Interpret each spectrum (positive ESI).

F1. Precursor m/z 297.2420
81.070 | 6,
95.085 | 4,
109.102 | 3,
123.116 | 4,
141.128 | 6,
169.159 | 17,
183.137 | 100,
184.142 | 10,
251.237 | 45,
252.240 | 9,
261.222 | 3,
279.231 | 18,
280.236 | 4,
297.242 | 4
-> Ion formula C18H33O3+; adduct and structure open. RT = 376 s

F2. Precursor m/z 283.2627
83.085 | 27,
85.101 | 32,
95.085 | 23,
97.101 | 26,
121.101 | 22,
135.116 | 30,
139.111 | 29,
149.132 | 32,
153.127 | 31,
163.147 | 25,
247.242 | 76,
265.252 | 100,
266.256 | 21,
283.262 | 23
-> Ion formula C18H35O2+; adduct and structure open. RT = 382 s

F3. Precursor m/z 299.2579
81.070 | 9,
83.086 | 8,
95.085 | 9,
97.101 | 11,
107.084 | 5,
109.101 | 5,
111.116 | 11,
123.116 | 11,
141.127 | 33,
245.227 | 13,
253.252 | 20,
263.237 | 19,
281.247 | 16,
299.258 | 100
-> Ion formula C18H35O3+; adduct and structure open. Class: Fatty Acyls. RT = 392 s

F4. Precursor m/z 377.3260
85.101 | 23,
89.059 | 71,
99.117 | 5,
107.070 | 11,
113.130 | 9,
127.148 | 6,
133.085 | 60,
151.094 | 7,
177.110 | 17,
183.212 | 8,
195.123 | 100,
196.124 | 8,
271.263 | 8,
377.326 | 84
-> C21H45O5+; most likely C21H44O5 as [M+H]+. No structure assigned. Class: Organooxygen compounds. RT = 402 s.
Structure candidates for C21H44O5 [M+H]+, most likely first: 2-[2-[2-(2-tridecoxyethoxy)ethoxy]ethoxy]ethanol, CCCCCCCCCCCCCOCCOCCOCCOCCO: 0.43; 2-[2-[2-[2-(11-methyldodecoxy)ethoxy]ethoxy]ethoxy]ethanol, CC(C)CCCCCCCCCCOCCOCCOCCOCCO: 0.05; other: 0.52

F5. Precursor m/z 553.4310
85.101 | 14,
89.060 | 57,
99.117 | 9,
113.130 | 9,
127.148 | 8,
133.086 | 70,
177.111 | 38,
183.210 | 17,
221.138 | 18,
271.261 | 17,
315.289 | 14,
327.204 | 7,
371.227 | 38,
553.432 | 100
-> C29H61O9+; most likely C29H60O9 as [M+H]+. No structure assigned. Class: Organooxygen compounds. RT = 405 s.
Structure candidates for C29H60O9 [M+H]+, most likely first: CCCCCCCCCCCCCOCCOCCOCCOCCOCCOCCOCCOCCO: 0.36; CC(C)CCCCCCCCCCOCCOCCOCCOCCOCCOCCOCCOCCO: 0.05; other: 0.59

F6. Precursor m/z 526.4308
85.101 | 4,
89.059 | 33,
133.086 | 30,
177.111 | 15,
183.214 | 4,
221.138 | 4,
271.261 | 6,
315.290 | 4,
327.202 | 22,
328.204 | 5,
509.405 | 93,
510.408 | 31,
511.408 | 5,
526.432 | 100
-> C27H60NO8+; most likely C27H56O8 as [M+NH4]+. No structure assigned. Class: Organooxygen compounds. RT = 405 s.
Structure candidates for C27H56O8 [M+NH4]+, most likely first: CCCCCCCCCCCCCOCCOCCOCCOCCOCCOCCOCCO: 0.23; CC(C)CCCCCCCCCCOCCOCCOCCOCCOCCOCCOCCO: 0.16; other: 0.61

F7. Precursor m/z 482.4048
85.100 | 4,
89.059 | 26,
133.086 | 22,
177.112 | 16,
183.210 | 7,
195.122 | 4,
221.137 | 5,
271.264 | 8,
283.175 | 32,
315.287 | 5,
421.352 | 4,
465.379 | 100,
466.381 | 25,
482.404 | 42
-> C25H56NO7+; most likely C25H52O7 as [M+NH4]+. No structure assigned. Class: Organooxygen compounds. RT = 407 s.
Structure candidates for C25H52O7 [M+NH4]+, most likely first: CCCCCCCCCCCCCOCCOCCOCCOCCOCCOCCO: 0.33; CC(C)CCCCCCCCCCOCCOCCOCCOCCOCCOCCO: 0.15; other: 0.52

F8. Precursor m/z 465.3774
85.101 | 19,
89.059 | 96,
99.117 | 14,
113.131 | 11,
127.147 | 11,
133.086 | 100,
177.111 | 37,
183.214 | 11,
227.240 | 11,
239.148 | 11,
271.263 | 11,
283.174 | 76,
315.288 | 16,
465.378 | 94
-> C25H53O7+; most likely C25H52O7 as [M+H]+. No structure assigned. RT = 407 s.
Structure candidates for C25H52O7 [M+H]+, most likely first: CCCCCCCCCCCCCOCCOCCOCCOCCOCCOCCO: 0.34; CC(C)CCCCCCCCCCOCCOCCOCCOCCOCCOCCO: 0.13; other: 0.53

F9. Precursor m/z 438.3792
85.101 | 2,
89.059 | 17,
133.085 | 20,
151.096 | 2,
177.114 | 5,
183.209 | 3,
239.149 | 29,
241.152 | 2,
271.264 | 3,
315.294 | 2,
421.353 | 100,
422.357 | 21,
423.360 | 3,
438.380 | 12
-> C23H52NO6+; most likely C23H48O6 as [M+NH4]+. No structure assigned. Class: Organooxygen compounds. RT = 408 s.
Structure candidates for C23H48O6 [M+NH4]+, most likely first: 2-[2-[2-[2-(2-tridecoxyethoxy)ethoxy]ethoxy]ethoxy]ethanol, CCCCCCCCCCCCCOCCOCCOCCOCCOCCO: 0.37; CCCCCCCCCCC(C)COCCOCCOCCOCCOCCO (in silico): 0.03; other: 0.60

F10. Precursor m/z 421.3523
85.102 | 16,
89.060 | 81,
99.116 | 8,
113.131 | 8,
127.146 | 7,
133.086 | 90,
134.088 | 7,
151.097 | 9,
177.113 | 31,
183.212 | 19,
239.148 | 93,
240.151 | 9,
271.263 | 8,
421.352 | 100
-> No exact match. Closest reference: Laureth-5, CCCCCCCCCCCCOCCOCCOCCOCCOCCO ([M+H]+ 407.3367), shifted by +14.0157 (+CH2). Likely C23H48O6, observed as [M+H]+. Suggests one more CH2 (methylated form or homolog). The formula is firmer than the structure. May be an in-source fragment of F9. RT = 408 s

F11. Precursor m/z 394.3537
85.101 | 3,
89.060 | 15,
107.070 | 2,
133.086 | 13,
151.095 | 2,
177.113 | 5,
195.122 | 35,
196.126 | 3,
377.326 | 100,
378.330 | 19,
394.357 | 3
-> C21H48NO5+; most likely C21H44O5 as [M+NH4]+. No structure assigned. Class: Organooxygen compounds. RT = 409 s.
Structure candidates for C21H44O5 [M+NH4]+, most likely first: 2-[2-[2-(2-tridecoxyethoxy)ethoxy]ethoxy]ethanol, CCCCCCCCCCCCCOCCOCCOCCOCCO: 0.26; 2-[2-[2-[2-(11-methyldodecoxy)ethoxy]ethoxy]ethoxy]ethanol, CC(C)CCCCCCCCCCOCCOCCOCCOCCO: 0.03; other: 0.71

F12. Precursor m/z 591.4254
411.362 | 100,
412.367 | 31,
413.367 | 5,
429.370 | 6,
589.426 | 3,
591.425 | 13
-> C35H59O7+; most likely C35H58O7 as [M+H]+. No structure assigned. RT = 429 s.
Structure candidates for C35H58O7 [M+H]+, most likely first: CCC(CCC(C)C1CCC2C3C(=O)C=C4CC(OC5OC(CO)C(O)C(O)C5O)CCC4(C)C3CCC12C)C(C)C: 0.47; other: 0.53

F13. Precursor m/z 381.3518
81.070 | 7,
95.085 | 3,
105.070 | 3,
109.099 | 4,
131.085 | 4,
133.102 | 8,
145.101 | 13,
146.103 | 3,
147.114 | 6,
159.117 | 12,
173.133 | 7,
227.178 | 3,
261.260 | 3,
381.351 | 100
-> Ion formula C28H45+; adduct and structure open. Class: Steroids and steroid derivatives. RT = 486 s

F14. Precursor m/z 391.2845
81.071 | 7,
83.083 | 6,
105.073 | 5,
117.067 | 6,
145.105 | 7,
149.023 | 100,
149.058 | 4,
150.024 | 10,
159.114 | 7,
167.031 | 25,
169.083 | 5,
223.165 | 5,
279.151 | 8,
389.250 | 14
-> Ion formula C24H39O4+; adduct and structure open. Class: Benzene and substituted derivatives. RT = 500 s

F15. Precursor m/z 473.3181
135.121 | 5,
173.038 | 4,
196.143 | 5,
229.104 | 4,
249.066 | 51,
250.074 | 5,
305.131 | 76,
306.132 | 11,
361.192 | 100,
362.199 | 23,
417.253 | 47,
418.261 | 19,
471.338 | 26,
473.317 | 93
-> C29H46O3P+; most likely C29H45O3P as [M+H]+. No structure assigned. Class: Benzene and substituted derivatives. RT = 500 s.
Structure candidates for C29H45O3P [M+H]+, most likely first: CC(C)(C)c1ccc(OP(C)(=O)Oc2ccc(C(C)(C)C)cc2C(C)(C)C)c(C(C)(C)C)c1: 0.25; bis(2,4-ditert-butylphenyl) methyl phosphite, COP(Oc1ccc(C(C)(C)C)cc1C(C)(C)C)Oc1ccc(C(C)(C)C)cc1C(C)(C)C: 0.14; Cc1cc(C(C)(C)C)c(OP(O)Oc2ccc(C(C)(C)C)cc2C(C)(C)C)c(C(C)(C)C)c1: 0.11; other: 0.50

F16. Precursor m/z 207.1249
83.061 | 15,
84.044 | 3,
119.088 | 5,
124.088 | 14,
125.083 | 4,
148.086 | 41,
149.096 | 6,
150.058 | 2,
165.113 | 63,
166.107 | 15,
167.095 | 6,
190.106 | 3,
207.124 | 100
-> C10H15N4O+; most likely C10H14N4O as [M+H]+. No structure assigned. RT = 508 s

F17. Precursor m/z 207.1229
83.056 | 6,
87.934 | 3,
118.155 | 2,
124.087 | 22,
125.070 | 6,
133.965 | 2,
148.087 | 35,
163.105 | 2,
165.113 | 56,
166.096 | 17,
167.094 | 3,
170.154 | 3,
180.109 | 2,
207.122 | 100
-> [M+NH4]+ of C10H11N3O; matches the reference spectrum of CC1CC=NN1C(=O)c1cccnc1. The spectrum does not separate it from Azolimine (Cn1c(O)cn(-c2ccccc2)c1=N). (Organoheterocyclic compounds / Pyridines and derivatives). RT = 567 s

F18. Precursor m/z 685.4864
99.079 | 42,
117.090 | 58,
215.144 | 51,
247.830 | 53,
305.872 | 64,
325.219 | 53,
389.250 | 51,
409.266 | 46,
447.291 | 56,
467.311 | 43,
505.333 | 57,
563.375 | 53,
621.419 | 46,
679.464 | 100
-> Unknown. RT = 619 s

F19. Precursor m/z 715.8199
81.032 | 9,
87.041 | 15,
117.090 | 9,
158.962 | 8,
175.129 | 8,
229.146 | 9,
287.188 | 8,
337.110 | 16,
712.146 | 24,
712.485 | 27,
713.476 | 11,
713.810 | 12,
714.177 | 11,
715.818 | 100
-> Unassigned. RT = 640 s

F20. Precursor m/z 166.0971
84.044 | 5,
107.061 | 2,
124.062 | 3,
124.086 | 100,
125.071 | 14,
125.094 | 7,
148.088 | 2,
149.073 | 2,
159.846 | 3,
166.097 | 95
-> C8H12N3O+; most likely C8H11N3O as [M+H]+. No structure assigned. RT = 660 s.
Structure candidates for C8H11N3O [M+H]+, most likely first: N-(4,6-dimethylpyrimidin-2-yl)acetamide, CC(=O)Nc1nc(C)cc(C)n1: 0.05; N-(2,5-dimethylpyrimidin-4-yl)acetamide, CC(=O)Nc1nc(C)ncc1C (in silico): 0.05; other: 0.90

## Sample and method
Species: Homo sapiens
Instrument: maXis
Run details: material: feces
Dataset: Danone fermentation study
Accession: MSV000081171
